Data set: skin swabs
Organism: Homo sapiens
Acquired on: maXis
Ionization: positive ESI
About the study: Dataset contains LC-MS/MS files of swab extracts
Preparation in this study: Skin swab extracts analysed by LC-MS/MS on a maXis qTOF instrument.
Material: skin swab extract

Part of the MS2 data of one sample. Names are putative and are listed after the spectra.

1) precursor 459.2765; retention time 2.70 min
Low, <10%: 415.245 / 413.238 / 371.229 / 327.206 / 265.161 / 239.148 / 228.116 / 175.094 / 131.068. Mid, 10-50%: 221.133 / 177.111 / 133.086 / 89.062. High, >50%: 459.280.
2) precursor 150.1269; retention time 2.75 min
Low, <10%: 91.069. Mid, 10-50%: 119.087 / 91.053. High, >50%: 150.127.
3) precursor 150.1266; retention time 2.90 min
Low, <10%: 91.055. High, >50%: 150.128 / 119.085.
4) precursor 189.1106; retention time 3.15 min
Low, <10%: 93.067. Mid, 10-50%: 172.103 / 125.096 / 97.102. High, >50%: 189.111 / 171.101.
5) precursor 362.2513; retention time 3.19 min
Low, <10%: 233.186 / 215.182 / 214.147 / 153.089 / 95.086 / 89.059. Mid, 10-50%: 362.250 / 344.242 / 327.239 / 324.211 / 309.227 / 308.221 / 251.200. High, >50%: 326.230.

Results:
1 (459.2765): decaethylene glycol, OCCOCCOCCOCCOCCOCCOCCOCCOCCOCCO; C20H42O11, [M+H]+. No standard was run. Likely class: Organooxygen compounds.
Peaks: 459.280 C20H43O11+ precursor; 413.238 C18H37O10+ (loss of C2H6O); 371.229 C16H35O9+ (*OCCOCCOCCOCCOCCOCCOCCOCCO); 239.148 C10H23O6+ (*OCCOCCOCCOCCOCCO); 221.133 C17H17+; 177.111 C8H17O4+ (*CCOCCOCCOCCO); 175.094 C8H15O4+; 133.086 C6H13O3+ (*CCOCCOCCO)
Ranked candidates for C20H42O11 [M+H]+: 0.92 decaethylene glycol, OCCOCCOCCOCCOCCOCCOCCOCCOCCOCCO; 0.08 none of these
2 (150.1269): Ion formula C10H16N+; adduct and structure open. Likely class: Benzene and substituted derivatives.
Peaks: 150.127 C10H16N+ precursor; 119.087 C9H11+ (loss of CH5N); 91.053 C7H7+ (loss of C3H9N)
3 (150.1266): Ion formula C10H16N+; adduct and structure open. Likely class: Benzene and substituted derivatives.
Peaks: 150.128 C10H16N+ precursor; 119.085 C9H11+ (loss of CH5N); 91.055 C7H7+ (loss of C3H9N)
4 (189.1106): Putatively Azelaic acid (C9H16O4, [M+H]+): O=C(O)CCCCCCCC(=O)O. Compound class: Lipids and lipid-like molecules / Fatty Acyls.
Peaks: 189.111 C9H17O4+ precursor; 171.101 C9H15O3+ (loss of H2O); 125.096 C8H13O+ (loss of CH2O2 + H2O); 97.102 C7H13+ (loss of C2H4O4)
5 (362.2513): Ion C18H36NO6+, likely [M+H]+ of C18H35NO6; structure open. Likely class: Carboxylic acids and derivatives.
Peaks: 362.250 C18H36NO6+ precursor; 344.242 C18H34NO5+ (loss of H2O); 326.230 C18H32NO4+ (loss of 2 H2O); 308.221 C18H30NO3+ (loss of 3 H2O); 251.200 C16H27O2+; 153.089 C9H13O2+; 95.086 C7H11+; 89.059 C4H9O2+
Ranked candidates for C18H35NO6 [M+H]+: 0.17 O=C(O)CNC(=O)CCCCCCCC(O)C(O)CCCCCCO (in silico); 0.83 none of these
